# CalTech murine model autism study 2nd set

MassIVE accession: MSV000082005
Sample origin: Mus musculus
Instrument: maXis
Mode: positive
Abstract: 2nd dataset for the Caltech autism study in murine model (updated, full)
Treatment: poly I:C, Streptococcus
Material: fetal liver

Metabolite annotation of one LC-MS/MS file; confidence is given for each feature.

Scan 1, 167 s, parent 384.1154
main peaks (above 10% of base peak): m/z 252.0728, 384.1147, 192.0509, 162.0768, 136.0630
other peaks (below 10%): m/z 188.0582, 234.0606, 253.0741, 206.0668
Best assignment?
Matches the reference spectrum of S-N6-succinyladenosine. Formula C14H17N5O8, ion [M+H]+, structure OC1C(O)C(CO)OC1n1cnc2c(NC(CC(=O)O)C(=O)O)ncnc21.
Assigned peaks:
- 384.1147 C14H18N5O8+ (precursor)
- 252.0728 C9H10N5O4+ from *n1cnc2c(NC(CC(=O)O)C(=O)O)ncnc21

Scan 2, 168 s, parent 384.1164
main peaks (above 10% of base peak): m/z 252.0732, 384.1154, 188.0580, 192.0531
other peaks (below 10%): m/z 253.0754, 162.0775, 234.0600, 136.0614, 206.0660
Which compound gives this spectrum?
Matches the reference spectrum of S-N6-succinyladenosine. Formula C14H17N5O8, ion [M+H]+, structure O=C(O)CC(Nc1ncnc2c1ncn2C1OC(CO)C(O)C1O)C(=O)O.
Assigned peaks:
- 384.1154 C14H18N5O8+ (precursor)
- 252.0732 C9H10N5O4+ from *n1cnc2c(NC(CC(=O)O)C(=O)O)ncnc21
- 234.0600 C8H12NO7+
- 192.0531 C9H8N2O3+•
- 162.0775 C7H8N5+

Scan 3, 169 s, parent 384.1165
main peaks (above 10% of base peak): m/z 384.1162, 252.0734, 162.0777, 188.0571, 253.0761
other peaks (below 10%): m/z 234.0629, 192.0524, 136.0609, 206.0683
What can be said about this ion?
[M+H]+, C14H17N5O8, C(CC(=O)O)(Nc1ncnc2c1ncn2C1OC(CO)C(O)C1O)C(=O)O, S-N6-succinyladenosine [level 2].
Assigned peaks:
- 384.1162 C14H18N5O8+ (precursor)
- 252.0734 C9H10N5O4+ from *n1cnc2c(NC(CC(=O)O)C(=O)O)ncnc21
- 234.0629 C9H8N5O3+
- 206.0683 C8H8N5O2+
- 192.0524 C7H6N5O2+
- 188.0571 C8H6N5O+
- 162.0777 C7H8N5+

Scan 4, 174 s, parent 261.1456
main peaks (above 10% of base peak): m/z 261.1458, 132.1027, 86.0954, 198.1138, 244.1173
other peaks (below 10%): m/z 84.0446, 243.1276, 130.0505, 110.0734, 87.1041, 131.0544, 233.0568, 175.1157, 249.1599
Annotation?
C11H21N2O5+; most likely C11H20N2O5 as [M+H]+. No structure assigned. Likely class: Carboxylic acids and derivatives.
Assigned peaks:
- 261.1458 C11H21N2O5+ (precursor)
- 244.1173 C11H18NO5+ loss of NH3
- 198.1138 C10H16NO3+ loss of CH5NO2
- 132.1027 C6H14NO2+
- 130.0505 C5H8NO3+
- 86.0954 C5H12N+
- 84.0446 C4H6NO+
Possible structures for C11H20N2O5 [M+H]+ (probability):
- 0.30 gamma-Glutamylleucine, CC(C)CC(NC(=O)CCC(N)C(=O)O)C(=O)O
- 0.14 gamma-Glu-Ile, CCC(C)C(NC(=O)CCC(N)C(=O)O)C(=O)O
- 0.56 not listed

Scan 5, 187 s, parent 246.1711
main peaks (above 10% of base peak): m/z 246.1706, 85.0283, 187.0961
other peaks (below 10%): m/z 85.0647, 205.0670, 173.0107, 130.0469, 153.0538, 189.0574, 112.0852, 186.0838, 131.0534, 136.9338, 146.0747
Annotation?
Composition C12H24NO4+; not identified further.
Assigned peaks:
- 246.1706 C12H24NO4+ (precursor)
- 187.0961 C9H15O4+ loss of C3H9N
- 85.0647 C5H9O+
- 85.0283 C4H5O2+

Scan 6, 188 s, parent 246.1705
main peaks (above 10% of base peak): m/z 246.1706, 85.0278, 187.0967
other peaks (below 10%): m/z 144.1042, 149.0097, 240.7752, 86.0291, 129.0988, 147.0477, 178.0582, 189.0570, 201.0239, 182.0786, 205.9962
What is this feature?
Composition C12H24NO4+; not identified further.
Assigned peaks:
- 246.1706 C12H24NO4+ (precursor)
- 187.0967 C9H15O4+ loss of C3H9N
- 85.0278 C4H5O2+

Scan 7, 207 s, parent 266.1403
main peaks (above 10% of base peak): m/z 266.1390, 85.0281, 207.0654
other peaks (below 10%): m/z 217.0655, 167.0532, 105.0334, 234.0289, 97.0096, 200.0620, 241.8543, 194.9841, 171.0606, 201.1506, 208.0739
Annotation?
Composition C14H20NO4+; not identified further.
Assigned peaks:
- 266.1390 C14H20NO4+ (precursor)
- 207.0654 C11H11O4+ loss of C3H9N
- 105.0334 C7H5O+
- 85.0281 C4H5O2+

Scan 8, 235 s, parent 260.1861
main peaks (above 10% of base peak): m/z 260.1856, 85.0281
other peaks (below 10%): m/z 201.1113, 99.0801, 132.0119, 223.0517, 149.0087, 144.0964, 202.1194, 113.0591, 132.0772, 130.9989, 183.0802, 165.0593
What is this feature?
Composition C13H26NO4+; not identified further. Likely class: Fatty Acyls.
Assigned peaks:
- 260.1856 C13H26NO4+ (precursor)
- 201.1113 C10H17O4+ loss of C3H9N
- 113.0591 C6H9O2+
- 99.0801 C6H11O+
- 85.0281 C4H5O2+

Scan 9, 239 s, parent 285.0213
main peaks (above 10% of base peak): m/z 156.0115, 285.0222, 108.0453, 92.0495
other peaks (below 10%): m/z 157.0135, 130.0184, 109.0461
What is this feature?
[M+H]+ of C10H9ClN4O2S: Sulfachloropyridazine, Nc1ccc(S(=O)(=O)Nc2ccc(Cl)nn2)cc1, or an isomer much like it. Likely class: Benzene and substituted derivatives.
Assigned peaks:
- 285.0222 C10H10ClN4O2S+ (precursor)
- 156.0115 C6H6NO2S+
- 108.0453 C6H6NO+
- 92.0495 C6H6N+
Possible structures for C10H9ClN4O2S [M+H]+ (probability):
- 0.44 Sulfachloropyridazine, Nc1ccc(S(=O)(=O)Nc2ccc(Cl)nn2)cc1
- 0.04 Sulfaclozine, Nc1ccc(S(=O)(=O)Nc2cncc(Cl)n2)cc1
- 0.52 not listed

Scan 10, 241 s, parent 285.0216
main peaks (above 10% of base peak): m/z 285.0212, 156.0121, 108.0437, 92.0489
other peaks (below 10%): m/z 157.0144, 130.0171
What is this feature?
[M+H]+ of C10H9ClN4O2S: Sulfachloropyridazine, Nc1ccc(S(=O)(=O)Nc2ccc(Cl)nn2)cc1, or an isomer much like it.
Assigned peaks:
- 285.0212 C10H10ClN4O2S+ (precursor)
- 156.0121 C6H6NO2S+
- 130.0171 C4H5ClN3+
- 108.0437 C6H6NO+
- 92.0489 C6H6N+
Possible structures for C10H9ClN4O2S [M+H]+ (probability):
- 0.46 Sulfachloropyridazine, Nc1ccc(S(=O)(=O)Nc2ccc(Cl)nn2)cc1
- 0.04 Sulfaclozine, Nc1ccc(S(=O)(=O)Nc2cncc(Cl)n2)cc1
- 0.50 not listed

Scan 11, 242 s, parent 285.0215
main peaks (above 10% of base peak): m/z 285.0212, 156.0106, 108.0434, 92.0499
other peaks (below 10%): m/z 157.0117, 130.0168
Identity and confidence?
Level 2: Sulfachloropyridazine | C10H9ClN4O2S | [M+H]+ | c1cc(N)ccc1S(=O)(=O)Nc1ccc(Cl)nn1 Could also be Sulfaclozine (Nc1ccc(S(=O)(=O)Nc2cncc(Cl)n2)cc1).
Assigned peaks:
- 285.0212 C10H10ClN4O2S+ (precursor)
- 156.0106 C6H6NO2S+
- 130.0168 C4H5ClN3+
- 92.0499 C6H6N+

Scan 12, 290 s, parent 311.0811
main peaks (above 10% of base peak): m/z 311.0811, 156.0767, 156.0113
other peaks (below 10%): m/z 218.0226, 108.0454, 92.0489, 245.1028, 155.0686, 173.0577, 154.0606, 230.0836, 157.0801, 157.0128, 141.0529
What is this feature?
[M+H]+ of Sulfadimethoxine (C12H14N4O4S); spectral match. COc1cc(NS(=O)(=O)c2ccc(N)cc2)nc(OC)n1 Alternative with the same formula: Sulfadoxine (COc1ncnc(NS(=O)(=O)c2ccc(N)cc2)c1OC).
Assigned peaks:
- 311.0811 C12H15N4O4S+ (precursor)
- 245.1028 C12H13N4O2+ loss of H2O2S
- 218.0226 C6H8N3O4S+ loss of C6H7N
- 156.0767 C6H10N3O2+
- 156.0113 C6H6NO2S+
- 154.0606 C6H8N3O2+
- 108.0454 C6H6NO+
- 92.0489 C6H6N+

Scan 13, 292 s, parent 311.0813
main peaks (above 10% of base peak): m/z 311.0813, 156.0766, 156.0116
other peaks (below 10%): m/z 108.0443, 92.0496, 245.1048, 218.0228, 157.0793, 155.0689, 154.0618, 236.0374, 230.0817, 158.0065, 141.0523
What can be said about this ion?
[M+H]+ of C12H14N4O4S: Sulfadimethoxine, COc1cc(NS(=O)(=O)c2ccc(N)cc2)nc(OC)n1, or an isomer much like it. Likely class: Benzene and substituted derivatives.
Assigned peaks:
- 311.0813 C12H15N4O4S+ (precursor)
- 245.1048 C12H13N4O2+ loss of H2O2S
- 236.0374 C11H10NO3S+ loss of CH5N3O
- 218.0228 C6H8N3O4S+ loss of C6H7N
- 156.0766 C6H10N3O2+
- 156.0116 C6H6NO2S+
- 154.0618 C6H8N3O2+
- 108.0443 C6H6NO+
- 92.0496 C6H6N+
Possible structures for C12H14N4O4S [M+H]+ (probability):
- 0.40 Sulfadimethoxine, COc1cc(NS(=O)(=O)c2ccc(N)cc2)nc(OC)n1
- 0.09 sulphamoprine, COc1cc(OC)nc(NS(=O)(=O)c2ccc(N)cc2)n1
- 0.05 Sulfadoxine, COc1ncnc(NS(=O)(=O)c2ccc(N)cc2)c1OC
- 0.46 not listed

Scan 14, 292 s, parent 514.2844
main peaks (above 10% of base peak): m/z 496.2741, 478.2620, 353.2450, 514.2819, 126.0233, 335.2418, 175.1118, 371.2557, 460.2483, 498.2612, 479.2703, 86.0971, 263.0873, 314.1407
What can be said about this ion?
C26H44NO7S+; most likely C26H43NO7S as [M+H]+. No structure assigned.
Assigned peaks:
- 514.2819 C26H44NO7S+ (precursor)
- 498.2612 C26H42O7S+•
- 496.2741 C26H42NO6S+ loss of H2O
- 479.2703 C26H41NO5S+•
- 478.2620 C26H40NO5S+ loss of 2 H2O
- 460.2483 C23H40O7S+•
- 371.2557 C24H35O3+
- 314.1407 C15H24NO4S+
- 175.1118 C12H15O+
- 86.0971 C5H12N+
Possible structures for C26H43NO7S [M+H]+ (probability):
- 0.13 CC(CCC(=O)NCCS(=O)(=O)O)C1CCC2C3C(=O)C(O)C4CC(O)CCC4(C)C3CCC12C (in silico)
- 0.05 7-oxo-taurodeoxycholate, CC(CCC(=O)NCCS(=O)(=O)O)C1CCC2C3C(=O)CC4CC(O)CCC4(C)C3CC(O)C12C
- 0.82 not listed

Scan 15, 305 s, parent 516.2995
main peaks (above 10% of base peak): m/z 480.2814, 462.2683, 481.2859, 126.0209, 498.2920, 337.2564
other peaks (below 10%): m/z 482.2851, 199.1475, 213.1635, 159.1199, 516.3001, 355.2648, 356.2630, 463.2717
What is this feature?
C26H45NO7S, [M+H]+: taurohyocholic acid or an isomer (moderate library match). CC(CCC(=O)NCCS(=O)(=O)O)C1CCC2C3C(O)C(O)C4CC(O)CCC4(C)C3CCC12C.
Assigned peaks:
- 516.3001 C26H46NO7S+ (precursor)
- 498.2920 C26H44NO6S+ loss of H2O
- 480.2814 C26H42NO5S+ loss of 2 H2O
- 462.2683 C26H40NO4S+ loss of 3 H2O
- 356.2630 C20H38NO2S+
- 126.0209 C2H8NO3S+

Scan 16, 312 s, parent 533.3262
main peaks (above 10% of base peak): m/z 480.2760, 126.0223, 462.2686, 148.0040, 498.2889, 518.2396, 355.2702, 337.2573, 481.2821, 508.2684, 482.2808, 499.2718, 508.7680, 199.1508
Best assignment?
C26H49N2O7S+; most likely C26H45NO7S as [M+NH4]+. No structure assigned.
Assigned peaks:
- 498.2889 C26H44NO6S+ loss of H2O + NH3
- 480.2760 C26H42NO5S+ loss of 2 H2O + NH3
- 462.2686 C26H40NO4S+ loss of H9NO3
- 199.1508 C12H23S+
- 126.0223 C2H8NO3S+
Possible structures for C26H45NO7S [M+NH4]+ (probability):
- 0.10 taurohyocholic acid, CC(CCC(=O)NCCS(=O)(=O)O)C1CCC2C3C(O)C(O)C4CC(O)CCC4(C)C3CCC12C
- 0.04 CC(CCC(=O)NCCS(=O)(=O)O)C1CCC2C3(O)CCC4CC(O)CCC4(C)C3CC(O)C12C
- 0.03 Taurocholic acid, CC(CCC(=O)NCCS(=O)(=O)O)C1CCC2C3C(O)CC4CC(O)CCC4(C)C3CC(O)C12C
- 0.03 CC(CCC(=O)NCCS(=O)(=O)O)C1CCC2(O)C3C(O)CC4CC(O)CCC4(C)C3CCC12C
- 0.80 not listed

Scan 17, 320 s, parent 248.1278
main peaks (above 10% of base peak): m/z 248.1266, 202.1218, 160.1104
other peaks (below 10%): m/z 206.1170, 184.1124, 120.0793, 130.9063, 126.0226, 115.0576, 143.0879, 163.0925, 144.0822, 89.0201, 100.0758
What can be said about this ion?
C14H18NO3+; most likely C14H17NO3 as [M+H]+. No structure assigned.
Assigned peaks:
- 248.1266 C14H18NO3+ (precursor)
- 206.1170 C12H16NO2+ loss of C2H2O
- 202.1218 C13H16NO+ loss of CH2O2
- 184.1124 C13H14N+ loss of CH2O2 + H2O
- 100.0758 C5H10NO+

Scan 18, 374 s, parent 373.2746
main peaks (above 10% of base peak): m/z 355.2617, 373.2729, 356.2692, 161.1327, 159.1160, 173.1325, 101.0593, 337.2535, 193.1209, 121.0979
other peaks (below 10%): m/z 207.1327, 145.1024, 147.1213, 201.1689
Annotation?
Composition C24H37O3+; not identified further. Likely class: Steroids and steroid derivatives.
Assigned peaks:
- 373.2729 C24H37O3+ (precursor)
- 356.2692 C24H36O2+•
- 355.2617 C24H35O2+ loss of H2O
- 337.2535 C24H33O+ loss of 2 H2O
- 173.1325 C13H17+
- 161.1327 C12H17+
- 159.1160 C12H15+
- 145.1024 C11H13+
- 101.0593 C5H9O2+

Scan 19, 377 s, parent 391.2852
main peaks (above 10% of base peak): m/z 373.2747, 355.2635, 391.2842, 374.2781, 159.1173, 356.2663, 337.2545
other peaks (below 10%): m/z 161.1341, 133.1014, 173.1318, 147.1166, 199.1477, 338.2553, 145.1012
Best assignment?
Composition C24H39O4+; not identified further.
Assigned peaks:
- 391.2842 C24H39O4+ (precursor)
- 373.2747 C24H37O3+ loss of H2O
- 355.2635 C24H35O2+ loss of 2 H2O
- 337.2545 C24H33O+ loss of 3 H2O
- 199.1477 C15H19+
- 173.1318 C13H17+
- 159.1173 C12H15+
- 147.1166 C11H15+
- 145.1012 C11H13+
- 133.1014 C10H13+

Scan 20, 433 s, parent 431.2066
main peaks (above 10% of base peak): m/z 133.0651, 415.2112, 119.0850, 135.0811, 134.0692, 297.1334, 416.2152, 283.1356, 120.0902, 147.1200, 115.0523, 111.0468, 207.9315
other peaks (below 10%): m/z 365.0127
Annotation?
Composition C24H31O7+; not identified further.
Assigned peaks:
- 297.1334 C15H21O6+
- 135.0811 C9H11O+
- 133.0651 C9H9O+
- 119.0850 C9H11+

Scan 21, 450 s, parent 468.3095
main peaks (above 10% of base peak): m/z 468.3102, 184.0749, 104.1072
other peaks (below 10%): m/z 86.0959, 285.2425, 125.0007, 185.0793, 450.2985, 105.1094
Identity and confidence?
Fragments are those of a lysophosphatidylcholine. Mass fits LPC 14:0, C22H46NO7P, as [M+H]+.
Assigned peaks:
- 468.3102 C22H47NO7P+ (precursor)
- 285.2425 C17H33O3+
- 184.0749 C12H10NO+
- 125.0007 C2H6O4P+
- 104.1072 C5H14NO+
- 86.0959 C5H12N+

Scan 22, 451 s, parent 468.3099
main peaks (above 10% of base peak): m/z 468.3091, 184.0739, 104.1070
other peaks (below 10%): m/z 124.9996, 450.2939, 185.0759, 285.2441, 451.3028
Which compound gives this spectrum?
Fragments are those of a lysophosphatidylcholine. Mass fits LPC 14:0, C22H46NO7P, as [M+H]+.
Assigned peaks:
- 468.3091 C22H47NO7P+ (precursor)
- 184.0739 C5H15NO4P+
- 124.9996 C2H6O4P+
- 104.1070 C5H14NO+

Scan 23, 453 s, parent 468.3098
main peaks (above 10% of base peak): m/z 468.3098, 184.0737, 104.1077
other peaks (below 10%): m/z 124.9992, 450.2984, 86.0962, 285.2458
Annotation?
[M+H]+ of LPC 14:0, C22H46NO7P (rule-based lipid annotation).
Assigned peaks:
- 468.3098 C22H47NO7P+ (precursor)
- 450.2984 C22H45NO6P+ loss of H2O
- 184.0737 C5H15NO4P+
- 124.9992 C2H6O4P+
- 104.1077 C5H14NO+
- 86.0962 C5H12N+

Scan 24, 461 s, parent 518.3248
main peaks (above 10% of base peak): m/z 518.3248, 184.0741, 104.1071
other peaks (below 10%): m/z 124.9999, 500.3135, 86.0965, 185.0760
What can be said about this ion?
Fragments are those of a lysophosphatidylcholine. Mass fits LPC 18:3, C26H48NO7P, as [M+H]+. The chain is known only by its carbons and double bonds.
Assigned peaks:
- 518.3248 C26H49NO7P+ (precursor)
- 500.3135 C26H47NO6P+ loss of H2O
- 184.0741 C5H15NO4P+
- 124.9999 C2H6O4P+
- 104.1071 C5H14NO+
- 86.0965 C5H12N+

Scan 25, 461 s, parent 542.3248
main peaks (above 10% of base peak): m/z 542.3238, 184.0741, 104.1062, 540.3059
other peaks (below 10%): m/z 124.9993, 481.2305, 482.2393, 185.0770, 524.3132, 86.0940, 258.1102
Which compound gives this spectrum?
lysophosphatidylcholine; LPC 20:5; C28H48NO7P; [M+H]+.
Assigned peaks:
- 542.3238 C28H49NO7P+ (precursor)
- 524.3132 C28H47NO6P+ loss of H2O
- 184.0741 C5H15NO4P+
- 124.9993 C2H6O4P+
- 104.1062 C5H14NO+

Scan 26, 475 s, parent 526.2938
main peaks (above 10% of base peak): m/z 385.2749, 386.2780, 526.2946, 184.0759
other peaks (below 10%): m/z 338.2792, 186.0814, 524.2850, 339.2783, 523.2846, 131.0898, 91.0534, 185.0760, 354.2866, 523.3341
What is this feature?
Composition C27H45NO7P+; not identified further.
Assigned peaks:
- 526.2946 C27H45NO7P+ (precursor)
- 385.2749 C25H37O3+
- 184.0759 C12H10NO+
- 91.0534 C7H7+

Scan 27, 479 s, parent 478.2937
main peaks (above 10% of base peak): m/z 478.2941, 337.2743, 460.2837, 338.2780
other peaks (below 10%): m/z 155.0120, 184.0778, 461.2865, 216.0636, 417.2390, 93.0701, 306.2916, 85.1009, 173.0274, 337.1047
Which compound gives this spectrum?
Composition C23H45NO7P+; not identified further.
Assigned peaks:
- 478.2941 C23H45NO7P+ (precursor)
- 460.2837 C23H43NO6P+ loss of H2O
- 417.2390 C21H38O6P+ loss of C2H7NO
- 337.2743 C21H37O3+
- 216.0636 C5H15NO6P+
- 93.0701 C7H9+
- 85.1009 C6H13+

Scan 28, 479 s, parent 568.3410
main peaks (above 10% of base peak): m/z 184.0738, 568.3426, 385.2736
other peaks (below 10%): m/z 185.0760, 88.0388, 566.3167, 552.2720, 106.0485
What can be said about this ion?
Composition C30H51NO7P+; not identified further.
Assigned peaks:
- 568.3426 C30H51NO7P+ (precursor)
- 184.0738 C5H15NO4P+
- 88.0388 C3H6NO2+

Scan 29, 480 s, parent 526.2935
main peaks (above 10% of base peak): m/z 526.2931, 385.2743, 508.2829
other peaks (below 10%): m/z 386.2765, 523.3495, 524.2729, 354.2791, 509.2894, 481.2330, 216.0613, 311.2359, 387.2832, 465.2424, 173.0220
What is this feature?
Composition C27H45NO7P+; not identified further.
Assigned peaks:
- 526.2931 C27H45NO7P+ (precursor)
- 509.2894 C27H44NO6P+•
- 508.2829 C27H43NO6P+ loss of H2O
- 481.2330 C25H38O7P+ loss of C2H7N
- 465.2424 C25H38O6P+ loss of C2H7NO
- 385.2743 C25H37O3+
- 173.0220 C3H10O6P+

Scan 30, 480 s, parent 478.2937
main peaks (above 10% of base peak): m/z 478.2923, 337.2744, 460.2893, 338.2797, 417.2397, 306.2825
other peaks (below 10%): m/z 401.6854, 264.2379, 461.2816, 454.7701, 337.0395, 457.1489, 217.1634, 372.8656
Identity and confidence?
Level 3: LPE 18:2 | C23H44NO7P | [M+H]+.
Assigned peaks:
- 478.2923 C23H45NO7P+ (precursor)
- 417.2397 C21H38O6P+ loss of C2H7NO
- 337.2744 C21H37O3+

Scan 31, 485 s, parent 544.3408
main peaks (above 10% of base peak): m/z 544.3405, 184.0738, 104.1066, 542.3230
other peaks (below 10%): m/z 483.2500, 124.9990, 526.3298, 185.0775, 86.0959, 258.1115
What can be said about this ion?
[M+H]+ of LPC 20:4, C28H50NO7P.
Assigned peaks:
- 544.3405 C28H51NO7P+ (precursor)
- 526.3298 C28H49NO6P+ loss of H2O
- 184.0738 C5H15NO4P+
- 124.9990 C2H6O4P+
- 104.1066 C5H14NO+

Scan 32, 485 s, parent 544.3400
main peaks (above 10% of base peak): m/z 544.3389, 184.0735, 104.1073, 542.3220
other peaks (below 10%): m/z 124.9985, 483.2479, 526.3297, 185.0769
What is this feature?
LPC 20:4, C28H50NO7P, [M+H]+; lysophosphatidylcholine by its class-specific fragments.
Assigned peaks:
- 544.3389 C28H51NO7P+ (precursor)
- 526.3297 C28H49NO6P+ loss of H2O
- 184.0735 C5H15NO4P+
- 104.1073 C5H14NO+

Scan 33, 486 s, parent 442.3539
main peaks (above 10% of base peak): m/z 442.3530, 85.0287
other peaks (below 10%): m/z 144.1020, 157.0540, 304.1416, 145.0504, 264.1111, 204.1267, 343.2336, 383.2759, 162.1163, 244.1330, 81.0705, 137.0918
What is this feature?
Fragments are those of a acylcarnitine. Mass fits CAR 18:1;O, C25H47NO5, as [M+H]+.
Assigned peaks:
- 442.3530 C25H48NO5+ (precursor)
- 145.0504 C6H9O4+
- 144.1020 C7H14NO2+
- 85.0287 C4H5O2+
- 81.0705 C6H9+
